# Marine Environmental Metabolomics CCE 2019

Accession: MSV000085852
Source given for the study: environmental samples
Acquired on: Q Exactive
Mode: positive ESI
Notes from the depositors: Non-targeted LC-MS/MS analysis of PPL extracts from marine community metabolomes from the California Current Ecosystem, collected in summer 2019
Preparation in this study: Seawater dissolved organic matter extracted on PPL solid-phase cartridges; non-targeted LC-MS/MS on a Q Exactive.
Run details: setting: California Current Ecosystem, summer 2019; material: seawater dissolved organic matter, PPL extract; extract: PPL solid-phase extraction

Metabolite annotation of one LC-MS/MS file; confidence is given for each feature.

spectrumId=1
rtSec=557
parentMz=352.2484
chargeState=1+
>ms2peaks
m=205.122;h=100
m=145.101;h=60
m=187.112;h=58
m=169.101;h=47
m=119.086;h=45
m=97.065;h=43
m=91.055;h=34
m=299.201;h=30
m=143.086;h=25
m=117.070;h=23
C20H34NO4+; most likely C20H30O4 as [M+NH4]+. No structure assigned. (p = 0.99).
Peak assignments: 205.122: C13H17O2+; 187.112: C13H15O+; 169.101: C13H13+; 143.086: C11H11+; 119.086: C9H11+; 117.070: C9H9+; 97.065: C6H9O+; 91.055: C7H7+

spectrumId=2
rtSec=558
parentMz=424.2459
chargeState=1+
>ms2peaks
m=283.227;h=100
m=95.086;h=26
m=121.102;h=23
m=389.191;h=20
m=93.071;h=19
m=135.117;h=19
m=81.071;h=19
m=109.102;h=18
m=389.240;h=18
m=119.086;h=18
Level 3: LPE 14:1 | C19H38NO7P | [M+H]+.
Peak assignments: 283.227: C17H31O3+; 135.117: C10H15+; 119.086: C9H11+; 109.102: C8H13+; 95.086: C7H11+; 93.071: C7H9+; 81.071: C6H9+

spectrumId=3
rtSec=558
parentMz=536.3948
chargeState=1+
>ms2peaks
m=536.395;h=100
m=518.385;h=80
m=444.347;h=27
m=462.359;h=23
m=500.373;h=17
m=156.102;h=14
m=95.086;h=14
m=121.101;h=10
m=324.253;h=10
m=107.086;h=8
The ion is C31H54NO6+. (p = 1.00).
Peak assignments: 536.395: C31H54NO6+ precursor; 518.385: C31H52NO5+ (H2O lost); 462.359: C28H48NO4+ (C3H6O2 lost); 156.102: C8H14NO2+; 107.086: C8H11+; 95.086: C7H11+

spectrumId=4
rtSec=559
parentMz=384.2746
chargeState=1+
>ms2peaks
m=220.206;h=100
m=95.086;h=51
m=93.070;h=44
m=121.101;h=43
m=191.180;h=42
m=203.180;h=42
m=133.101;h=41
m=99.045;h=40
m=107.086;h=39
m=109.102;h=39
The ion is C21H38NO5+. (p = 0.98).
Peak assignments: 220.206: C15H26N+; 203.180: C15H23+; 191.180: C14H23+; 109.102: C8H13+; 107.086: C8H11+; 99.045: C5H7O2+; 95.086: C7H11+; 93.070: C7H9+

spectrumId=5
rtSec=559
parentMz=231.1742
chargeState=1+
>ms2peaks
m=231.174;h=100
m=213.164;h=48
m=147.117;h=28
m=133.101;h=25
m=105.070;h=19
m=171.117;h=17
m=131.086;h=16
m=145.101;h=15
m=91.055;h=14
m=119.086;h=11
The ion is C16H23O+. (p = 1.00).
Peak assignments: 231.174: C16H23O+ precursor; 213.164: C16H21+ (H2O lost); 171.117: C13H15+ (C3H8O lost); 147.117: C11H15+ (C5H8O lost); 131.086: C10H11+; 119.086: C9H11+; 105.070: C8H9+; 91.055: C7H7+

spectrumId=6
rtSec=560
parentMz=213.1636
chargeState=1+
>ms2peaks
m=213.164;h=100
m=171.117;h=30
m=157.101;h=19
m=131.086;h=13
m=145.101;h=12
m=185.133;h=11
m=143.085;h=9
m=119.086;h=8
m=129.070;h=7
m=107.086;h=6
The ion is C16H21+. (p = 1.00).
Peak assignments: 213.164: C16H21+ precursor; 185.133: C14H17+ (C2H4 lost); 171.117: C13H15+ (C3H6 lost); 157.101: C12H13+ (C4H8 lost); 143.085: C11H11+ (C5H10 lost); 131.086: C10H11+ (C6H10 lost); 129.070: C10H9+ (C6H12 lost); 119.086: C9H11+ (C7H10 lost); 107.086: C8H11+

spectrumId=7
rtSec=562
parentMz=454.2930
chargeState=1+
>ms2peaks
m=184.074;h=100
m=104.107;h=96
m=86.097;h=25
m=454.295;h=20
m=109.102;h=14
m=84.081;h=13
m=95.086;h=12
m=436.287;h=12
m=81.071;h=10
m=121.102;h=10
Level 3: LPC 13:0 | C21H44NO7P | [M+H]+.
Peak assignments: 454.295: C21H45NO7P+ precursor; 184.074: C5H15NO4P+; 109.102: C8H13+; 104.107: C5H14NO+; 95.086: C7H11+; 86.097: C5H12N+; 84.081: C5H10N+; 81.071: C6H9+

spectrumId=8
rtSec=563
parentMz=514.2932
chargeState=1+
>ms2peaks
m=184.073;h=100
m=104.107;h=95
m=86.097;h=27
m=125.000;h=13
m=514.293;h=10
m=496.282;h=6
[M+H]+ of LPC 18:5, C26H44NO7P (rule-based lipid annotation).
Peak assignments: 514.293: C26H45NO7P+ precursor; 184.073: C5H15NO4P+; 125.000: C2H6O4P+; 104.107: C5H14NO+; 86.097: C5H12N+

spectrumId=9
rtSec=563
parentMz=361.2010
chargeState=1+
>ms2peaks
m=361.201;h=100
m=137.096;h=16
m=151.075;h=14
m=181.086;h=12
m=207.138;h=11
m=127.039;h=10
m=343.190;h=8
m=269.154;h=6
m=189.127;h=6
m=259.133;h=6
The ion is C21H29O5+. (p = 1.00).
Peak assignments: 361.201: C21H29O5+ precursor; 269.154: C18H21O2+ (C3H8O3 lost); 259.133: C16H19O3+; 207.138: C13H19O2+; 189.127: C13H17O+; 181.086: C10H13O3+; 151.075: C9H11O2+; 137.096: C9H13O+; 127.039: C6H7O3+

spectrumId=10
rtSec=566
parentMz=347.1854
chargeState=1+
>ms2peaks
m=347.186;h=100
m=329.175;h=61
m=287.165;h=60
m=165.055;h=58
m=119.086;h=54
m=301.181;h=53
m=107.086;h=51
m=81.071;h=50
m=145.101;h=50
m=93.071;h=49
The ion is C20H27O5+. (p = 1.00).
Peak assignments: 347.186: C20H27O5+ precursor; 329.175: C20H25O4+ (H2O lost); 301.181: C19H25O3+ (CH2O2 lost); 287.165: C18H23O3+ (C2H4O2 lost); 165.055: C9H9O3+; 119.086: C9H11+; 107.086: C8H11+; 93.071: C7H9+; 81.071: C6H9+

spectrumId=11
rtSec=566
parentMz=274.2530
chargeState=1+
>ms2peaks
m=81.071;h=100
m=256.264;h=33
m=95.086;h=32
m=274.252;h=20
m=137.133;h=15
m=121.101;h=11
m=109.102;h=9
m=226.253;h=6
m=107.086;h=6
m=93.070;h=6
The ion is C19H32N+. (p = 1.00).
Peak assignments: 274.252: C19H32N+ precursor; 137.133: C10H17+; 109.102: C8H13+; 107.086: C8H11+; 95.086: C7H11+; 93.070: C7H9+; 81.071: C6H9+

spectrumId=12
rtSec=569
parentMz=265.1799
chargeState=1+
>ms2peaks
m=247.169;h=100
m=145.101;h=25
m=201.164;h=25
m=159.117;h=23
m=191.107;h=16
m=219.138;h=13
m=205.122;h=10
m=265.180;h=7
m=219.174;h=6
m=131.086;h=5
C16H25O3+; most likely C16H24O3 as [M+H]+. No structure assigned. (p = 0.90).
Peak assignments: 265.180: C16H25O3+ precursor; 247.169: C16H23O2+ (H2O lost); 219.138: C14H19O2+ (C2H6O lost); 205.122: C13H17O2+ (C3H8O lost); 201.164: C15H21+ (CH2O2 + H2O lost); 191.107: C12H15O2+ (C4H10O lost); 159.117: C12H15+; 131.086: C10H11+
